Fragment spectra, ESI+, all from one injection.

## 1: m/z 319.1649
164.0706 = 12 (C9H10NO2+); 246.1361 = 27 (C14H18N2O2+•); 247.1438 = 18 (C14H19N2O2+ (loss of C3H4O2)); 256.1327 = 10 (C16H18NO2+ (loss of CH5NO2)); 257.1646 = 95 (C16H21N2O+ (loss of CH2O3));
258.1691 = 8; 283.1436 = 28 (C17H19N2O2+ (loss of 2 H2O)); 301.1540 = 99 (C17H21N2O3+ (loss of H2O)); 302.1626 = 10; 319.1649 = 100 (C17H23N2O4+ precursor)
Annotation: C17H23N2O4+; most likely C17H22N2O4 as [M+H]+. No structure assigned. Estimated probability 0.91. Eluted at 3.1 min.

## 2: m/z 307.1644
122.0600 = 52 (C7H8NO+); 138.0914 = 45 (C8H12NO+); 140.1070 = 25 (C8H14NO+); 150.0550 = 80 (C8H8NO2+); 164.0706 = 33 (C9H10NO2+);
230.1176 = 24 (C14H16NO2+ (loss of C2H7NO2)); 244.1330 = 30 (C15H18NO2+ (loss of CH5NO2)); 272.1278 = 64 (C16H18NO3+ (loss of H2O + NH3)); 289.1541 = 100 (C16H21N2O3+ (loss of H2O)); 290.1356 = 33
Annotation: Composition C16H23N2O4+; not identified further. Estimated probability 0.98. Eluted at 3.5 min.

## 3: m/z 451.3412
81.0701 = 64 (C6H9+); 95.0854 = 64 (C7H11+); 107.0856 = 69 (C8H11+); 109.1012 = 71 (C8H13+); 147.1168 = 91 (C11H15+);
165.1269 = 55 (C11H17O+); 341.2475 = 89; 379.2989 = 66 (C27H39O+ (loss of H8O4)); 397.3118 = 100 (C27H41O2+ (loss of 3 H2O)); 415.3238 = 82
Annotation: Composition C27H47O5+; not identified further. Class: Steroids and steroid derivatives. Estimated probability 1.00. Eluted at 3.7 min.

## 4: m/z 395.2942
81.0701 = 16 (C6H9+); 109.1012 = 29 (C8H13+); 110.0712 = 19; 157.1010 = 13 (C12H13+); 249.1635 = 11 (C19H21+);
251.1795 = 25 (C19H23+); 350.2426 = 13; 359.2724 = 11 (C27H35+ (loss of 2 H2O)); 377.2839 = 53 (C27H37O+ (loss of H2O)); 395.2945 = 100 (C27H39O2+ precursor)
Annotation: Formula only (level 4): ion C27H39O2+; adduct uncertain. Eluted at 3.4 min.

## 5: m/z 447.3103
69.0701 = 21 (C5H9+); 81.0700 = 44 (C6H9+); 95.0855 = 38 (C7H11+); 99.0806 = 26 (C6H11O+); 107.0855 = 27 (C8H11+);
109.1012 = 39 (C8H13+); 313.2156 = 38 (C21H29O2+); 393.2798 = 40 (C27H37O2+ (loss of 3 H2O)); 411.2910 = 64 (C27H39O3+ (loss of 2 H2O)); 429.3006 = 100 (C27H41O4+ (loss of H2O))
Annotation: Composition C27H43O5+; not identified further. Class: Steroids and steroid derivatives. Estimated probability 1.00. Eluted at 3.7 min.

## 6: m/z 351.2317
155.0855 = 12 (C12H11+); 157.1013 = 83 (C12H13+); 171.1167 = 11 (C13H15+); 183.1169 = 14 (C14H15+); 195.1168 = 22 (C15H15+);
197.1323 = 15 (C15H17+); 209.1325 = 42 (C16H17+); 223.1483 = 15 (C17H19+); 237.1637 = 13 (C18H21+); 351.2321 = 100 (C24H31O2+ precursor)
Annotation: Composition C24H31O2+; not identified further. Estimated probability 0.96. Eluted at 3.9 min.

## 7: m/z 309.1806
55.0547 = 15 (C4H7+); 83.0856 = 35 (C6H11+); 126.0913 = 100 (C7H12NO+); 127.0947 = 4; 138.0913 = 4;
166.0863 = 28 (C9H12NO2+); 219.1380 = 4 (C14H19O2+ (loss of C2H6N2O2)); 291.1696 = 47 (C16H23N2O3+ (loss of H2O)); 292.1755 = 4; 309.1800 = 7 (C16H25N2O4+ precursor)
Annotation: Best ion formula, uncertain: C16H25N2O4+. This ion alone may not settle the call. Estimated probability 0.65. Eluted at 3.1 min.

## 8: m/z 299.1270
107.0491 = 66 (C7H7O+); 133.0648 = 53 (C9H9O+); 145.0649 = 20 (C10H9O+); 161.0598 = 17 (C10H9O2+); 179.0338 = 11;
179.0702 = 10 (C10H11O3+); 187.0753 = 38 (C12H11O2+); 205.0858 = 13 (C12H13O3+ (loss of C6H6O)); 263.1061 = 60 (C18H15O2+ (loss of 2 H2O)); 281.1168 = 100 (C18H17O3+ (loss of H2O))
Annotation: [M+H]+, C18H18O4, O=C1OCC(Cc2cccc(O)c2)C1Cc1cccc(O)c1, Enterolactone [level 2]. Compound class: Lignans, neolignans and related compounds > Furanoid lignans. Eluted at 3.3 min.

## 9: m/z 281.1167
107.0491 = 67 (C7H7O+); 133.0647 = 27 (C9H9O+); 145.0647 = 14 (C10H9O+); 159.0803 = 3 (C11H11O+); 161.0599 = 15 (C10H9O2+);
187.0752 = 25 (C12H11O2+ (loss of C6H6O)); 188.0788 = 2; 239.1069 = 10 (C16H15O2+ (loss of C2H2O)); 263.1060 = 24 (C18H15O2+ (loss of H2O)); 281.1166 = 100 (C18H17O3+ precursor)
Annotation: Composition C18H17O3+; not identified further. Estimated probability 1.00. May be an in-source fragment of scan 8. Eluted at 3.3 min.

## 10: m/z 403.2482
95.0855 = 27 (C7H11+); 107.0855 = 24 (C8H11+); 119.0856 = 22 (C9H11+); 157.1013 = 23 (C12H13+); 315.2313 = 22 (C21H31O2+ (loss of C3H4O3));
339.2304 = 32 (C23H31O2+ (loss of CH2O2 + H2O)); 349.2166 = 60 (C24H29O2+ (loss of 3 H2O)); 367.2261 = 100 (C24H31O3+ (loss of 2 H2O)); 385.2384 = 94 (C24H33O4+ (loss of H2O)); 403.2491 = 39 (C24H35O5+ precursor)
Annotation: Composition C24H35O5+; not identified further. Class: Steroids and steroid derivatives. Estimated probability 1.00. Eluted at 3.5 min.

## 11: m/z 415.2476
81.0699 = 18 (C6H9+); 95.0855 = 14 (C7H11+); 99.0802 = 13 (C6H11O+); 109.1012 = 18 (C8H13+); 273.1479 = 23 (C17H21O3+);
369.2435 = 15 (C24H33O3+ (loss of CH2O2)); 379.2252 = 17 (C25H31O3+ (loss of 2 H2O)); 397.2372 = 38 (C25H33O4+ (loss of H2O)); 397.3117 = 17; 415.2493 = 100 (C25H35O5+ precursor)
Annotation: Composition C25H35O5+; not identified further. Estimated probability 0.98. Eluted at 3.7 min.

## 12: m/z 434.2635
86.0965 = 38 (C5H12N+); 107.0854 = 15 (C8H11+); 109.1012 = 23 (C8H13+); 168.1019 = 37 (C9H14NO2+); 194.1045 = 22 (C10H14N2O2+•);
263.1753 = 33 (C15H23N2O2+); 291.1699 = 20 (C16H23N2O3+); 309.1795 = 29 (C16H25N2O4+); 415.3241 = 15; 434.2657 = 100 (C23H36N3O5+ precursor)
Annotation: Composition C23H36N3O5+; not identified further. Estimated probability 0.93. Eluted at 3.6 min.

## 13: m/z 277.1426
56.9653 = 17; 135.0803 = 82 (C9H11O+); 161.0598 = 20 (C10H9O2+); 163.0754 = 100 (C10H11O2+); 199.1121 = 18 (C14H15O+ (loss of C2H6O3));
213.1269 = 35 (C15H17O+ (loss of CH2O2 + H2O)); 231.1381 = 14 (C15H19O2+ (loss of CH2O2)); 241.1227 = 39 (C16H17O2+ (loss of 2 H2O)); 259.1324 = 37 (C16H19O3+ (loss of H2O)); 277.1427 = 71 (C16H21O4+ precursor)
Annotation: Composition C16H21O4+; not identified further. Estimated probability 0.99. Eluted at 3.3 min.

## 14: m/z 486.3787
81.0701 = 17 (C6H9+); 95.0856 = 14 (C7H11+); 107.0857 = 16 (C8H11+); 109.1013 = 22 (C8H13+); 145.1012 = 14 (C11H13+);
271.2055 = 18; 379.2999 = 43; 397.3105 = 82 (C27H41O2+ (loss of H11NO4)); 415.3210 = 100 (C27H43O3+ (loss of H9NO3)); 416.3253 = 13
Annotation: C27H52NO6+; most likely C27H48O6 as [M+NH4]+. No structure assigned. Class: Steroids and steroid derivatives. Estimated probability 0.95. Eluted at 3.7 min.

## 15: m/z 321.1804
83.0856 = 30 (C6H11+); 108.0807 = 50 (C7H10N+); 126.0912 = 57 (C7H12NO+); 136.0756 = 15 (C8H10NO+); 150.0913 = 59 (C9H12NO+);
168.1018 = 100 (C9H14NO2+); 178.0861 = 40 (C10H12NO2+); 196.0966 = 19 (C10H14NO3+); 275.1749 = 26 (C16H23N2O2+ (loss of CH2O2)); 303.1695 = 20 (C17H23N2O3+ (loss of H2O))
Annotation: Composition C17H25N2O4+; not identified further. Estimated probability 1.00. Eluted at 3.6 min.

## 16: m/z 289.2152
93.0700 = 38 (C7H9+); 105.0699 = 31 (C8H9+); 147.1168 = 45 (C11H15+); 189.1273 = 100 (C13H17O+); 201.1272 = 66 (C14H17O+ (loss of C5H12O));
207.1380 = 54 (C13H19O2+ (loss of C6H10)); 219.1385 = 28 (C14H19O2+ (loss of C5H10)); 229.1947 = 31 (C17H25+ (loss of C2H4O2)); 271.2050 = 44 (C19H27O+ (loss of H2O)); 289.2159 = 47 (C19H29O2+ precursor)
Annotation: Composition C19H29O2+; not identified further. Estimated probability 1.00. Eluted at 3.9 min.

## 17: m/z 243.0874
84.9597 = 1; 171.0474 = 3; 172.0869 = 15 (C10H10N3+ (loss of C2HNO2)); 189.0852 = 1; 194.1182 = 1;
198.0656 = 1 (C11H8N3O+ (loss of CH3NO)); 200.0819 = 3 (C11H10N3O+ (loss of HNCO)); 216.0766 = 15 (C11H10N3O2+ (loss of HCN)); 218.0923 = 1; 243.0875 = 100 (C12H11N4O2+ precursor)
Annotation: C12H10N4O2, seen as [M+H]+. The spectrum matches lumichrome, Cc1cc2nc3nc(O)nc(O)c3nc2cc1C (MSI level 2). Compound class: Pteridines and derivatives. Eluted at 3.2 min.

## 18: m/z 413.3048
81.0700 = 30; 95.0854 = 19 (C7H11+); 109.1012 = 54 (C8H13+); 145.1010 = 22 (C11H13+); 157.1012 = 23 (C12H13+);
209.1326 = 20 (C16H17+); 251.1792 = 36 (C19H23+); 377.2841 = 65 (C27H37O+ (loss of 2 H2O)); 395.2945 = 100 (C27H39O2+ (loss of H2O)); 413.3055 = 79 (C27H41O3+ precursor)
Annotation: Level 3: related to the [M+H-2H2O]+ ion of 5beta-Bufol, CC(CCCC(C)(O)CO)C1CCC2C3C(O)CC4CC(O)CCC4(C)C3CC(O)C12C, with -H4 (-4.0313 Da). That gives C27H41O3+. The link is tentative. Eluted at 3.4 min.

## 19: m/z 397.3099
81.0700 = 24 (C6H9+); 95.0855 = 22 (C7H11+); 107.0856 = 24 (C8H11+); 109.1012 = 60 (C8H13+); 145.1010 = 17 (C11H13+);
159.1169 = 24 (C12H15+); 253.1949 = 19 (C19H25+); 271.2056 = 16 (C19H27O+); 379.2995 = 47 (C27H39O+ (loss of H2O)); 397.3103 = 100 (C27H41O2+ precursor)
Annotation: Composition C27H41O2+; not identified further. Class: Steroids and steroid derivatives. Estimated probability 1.00. Possibly an in-source product of scan 14. Eluted at 3.6 min.

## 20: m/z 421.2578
81.0699 = 31 (C6H9+); 95.0856 = 35 (C7H11+); 107.0855 = 15 (C8H11+); 145.1013 = 15 (C11H13+); 157.1008 = 15 (C12H13+);
187.1490 = 15 (C14H19+); 367.2269 = 55 (C24H31O3+ (loss of 3 H2O)); 385.2383 = 64 (C24H33O4+ (loss of 2 H2O)); 403.2494 = 100 (C24H35O5+ (loss of H2O)); 421.2599 = 32 (C24H37O6+ precursor)
Annotation: Formula only (level 4): ion C24H37O6+; adduct uncertain. Eluted at 3.5 min.

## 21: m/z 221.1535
55.0547 = 26 (C4H7+); 83.0856 = 30 (C6H11+); 119.0855 = 20 (C9H11+); 133.1013 = 35 (C10H13+ (loss of C4H8O2)); 147.1169 = 100 (C11H15+ (loss of C3H6O2));
175.0276 = 26; 175.1481 = 21 (C13H19+ (loss of CH2O2)); 189.0729 = 37; 198.0782 = 90; 221.1529 = 42 (C14H21O2+ precursor)
Annotation: Composition C14H21O2+; not identified further. Estimated probability 0.99. Eluted at 3.2 min.

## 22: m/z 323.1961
95.0856 = 5 (C7H11+); 108.0807 = 64 (C7H10N+); 138.0913 = 9 (C8H12NO+); 150.0914 = 5 (C9H12NO+); 156.1020 = 8 (C8H14NO2+);
166.0863 = 19 (C9H12NO2+); 168.1019 = 100 (C9H14NO2+); 180.1019 = 60 (C10H14NO2+); 245.1648 = 10 (C15H21N2O+ (loss of C2H6O3)); 305.1853 = 18 (C17H25N2O3+ (loss of H2O))
Annotation: Best ion formula, uncertain: C17H27N2O4+. Estimated probability 0.64. Eluted at 3.4 min.

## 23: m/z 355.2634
81.0700 = 16 (C6H9+); 93.0698 = 14 (C7H9+); 95.0855 = 14 (C7H11+); 105.0699 = 13 (C8H9+); 107.0856 = 12 (C8H11+);
133.1011 = 13 (C10H13+); 145.1012 = 14 (C11H13+); 159.1171 = 16 (C12H15+); 199.1480 = 14 (C15H19+); 355.2635 = 100 (C24H35O2+ precursor)
Annotation: Composition C24H35O2+; not identified further. Class: Steroids and steroid derivatives. Estimated probability 0.91. Eluted at 3.9 min.
Possible structures for C24H38O4 [M+H-2H2O]+ (probability): 12alpha-hydroxy-3-oxo-5beta-cholan-24-oate, CC(CCC(=O)O)C1CCC2C3CCC4CC(=O)CCC4(C)C3CC(O)C12C: 0.07; CC(CCC(=O)O)C1CCC2C3CC(=O)C4CC(O)CCC4(C)C3CCC12C: 0.06; none of these: 0.87

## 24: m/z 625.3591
285.1592 = 6 (C17H21N2O2+); 301.1539 = 26 (C17H21N2O3+); 329.1493 = 9 (C18H21N2O4+); 343.1653 = 29 (C19H23N2O4+); 344.1730 = 76 (C19H24N2O4+•);
345.1762 = 8; 468.2492 = 100 (C26H34N3O5+); 469.2534 = 15; 593.3334 = 75 (C33H45N4O6+ (loss of CH4O)); 594.3362 = 13
Annotation: C34H49N4O7+; most likely C34H48N4O7 as [M+H]+. No structure assigned. Class: Tetrapyrroles and derivatives. Estimated probability 0.98. Eluted at 3.9 min.

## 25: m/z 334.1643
107.0491 = 28 (C7H7O+); 133.0647 = 48 (C9H9O+); 145.0647 = 8 (C10H9O+); 161.0597 = 6 (C10H9O2+); 187.0753 = 22 (C12H11O2+);
205.0859 = 12 (C12H13O3+); 239.1067 = 5 (C16H15O2+ (loss of C2H9NO3)); 263.1062 = 17 (C18H15O2+ (loss of H9NO3)); 281.1166 = 100 (C18H17O3+ (loss of 2 H2O + NH3)); 282.1200 = 11
Annotation: C18H24NO5+; most likely C18H20O5 as [M+NH4]+. No structure assigned. Estimated probability 0.99. Eluted at 3.3 min.

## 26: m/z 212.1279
55.0547 = 32 (C4H7+); 83.0856 = 77 (C6H11+); 97.1011 = 10 (C7H13+); 124.1121 = 11 (C8H14N+ (loss of C3H4O3)); 126.0913 = 100 (C7H12NO+ (loss of C4H6O2));
138.1277 = 16 (C9H16N+ (loss of C2H2O3)); 152.1068 = 8 (C9H14NO+ (loss of C2H4O2)); 166.1224 = 19 (C10H16NO+ (loss of CH2O2)); 194.1175 = 44 (C11H16NO2+ (loss of H2O)); 212.1281 = 48 (C11H18NO3+ precursor)
Annotation: Composition C11H18NO3+; not identified further. Estimated probability 1.00. Eluted at 3.3 min.

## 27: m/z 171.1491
55.0547 = 89 (C4H7+); 72.0446 = 26 (C3H6NO+ (loss of C6H13N)); 81.0700 = 21 (C6H9+ (loss of C3H10N2O)); 83.0856 = 66 (C6H11+ (loss of C3H8N2O)); 89.0709 = 37 (C3H9N2O+ (loss of C6H10));
97.1012 = 100 (C7H13+ (loss of C2H6N2O)); 107.0855 = 27 (C8H11+ (loss of CH8N2O)); 125.0960 = 23 (C8H13O+ (loss of CH6N2)); 148.9770 = 48; 171.1492 = 47 (C9H19N2O+ precursor)
Annotation: Composition C9H19N2O+; not identified further. Estimated probability 0.99. Eluted at 3.2 min.

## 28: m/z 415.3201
81.0700 = 43 (C6H9+); 95.0857 = 45 (C7H11+); 107.0855 = 50 (C8H11+); 109.1011 = 97 (C8H13+); 145.1011 = 38 (C11H13+);
147.1167 = 54 (C11H15+); 159.1162 = 40 (C12H15+); 379.3000 = 45 (C27H39O+ (loss of 2 H2O)); 397.3123 = 79; 415.3204 = 100 (C27H43O3+ precursor)
Annotation: Composition C27H43O3+; not identified further. Class: Steroids and steroid derivatives. Estimated probability 1.00. Eluted at 3.6 min.

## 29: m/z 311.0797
92.0494 = 18 (C6H6N+); 108.0443 = 32 (C6H6NO+); 154.0611 = 3 (C6H8N3O2+); 155.0689 = 5; 156.0113 = 64 (C6H6NO2S+);
156.0767 = 73 (C6H10N3O2+); 218.0230 = 11 (C6H8N3O4S+ (loss of C6H7N)); 230.0797 = 3; 245.1031 = 19 (C12H13N4O2+ (loss of H2O2S)); 311.0800 = 100 (C12H15N4O4S+ precursor)
Annotation: Sulfadimethoxine, C12H14N4O4S, [M+H]+, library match (level 2). SMILES COc1nc(NS(=O)(=O)c2ccc(N)cc2)cc(OC)n1 The spectrum does not separate it from Sulfadoxine (COc1ncnc(NS(=O)(=O)c2ccc(N)cc2)c1OC). (Benzenoids > Benzene and substituted derivatives). Eluted at 3.6 min.

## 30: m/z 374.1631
86.0964 = 8; 186.1038 = 26 (C13H14O+•); 241.0535 = 6 (C11H13O4S+); 241.1219 = 19 (C16H17O2+); 259.1325 = 100 (C16H19O3+);
260.1350 = 7; 265.0889 = 7 (C14H17O3S+); 293.1202 = 15 (C16H21O3S+ (loss of CH7NO3)); 321.1151 = 92 (C17H21O4S+ (loss of 2 H2O + NH3)); 322.1187 = 7
Annotation: C17H28NO6S+; most likely C17H24O6S as [M+NH4]+. No structure assigned. Estimated probability 0.95. Eluted at 3.2 min.

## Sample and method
Species: Rattus norvegicus
Instrument: maXis
Preparation in this study: Fecal pellets (50 mg) extracted in 50% MeOH with bead homogenization, lyophilized and resuspended. Kinetex C18 UHPLC with a water/acetonitrile formic acid gradient, positive ESI, data-dependent MS/MS.
Sample: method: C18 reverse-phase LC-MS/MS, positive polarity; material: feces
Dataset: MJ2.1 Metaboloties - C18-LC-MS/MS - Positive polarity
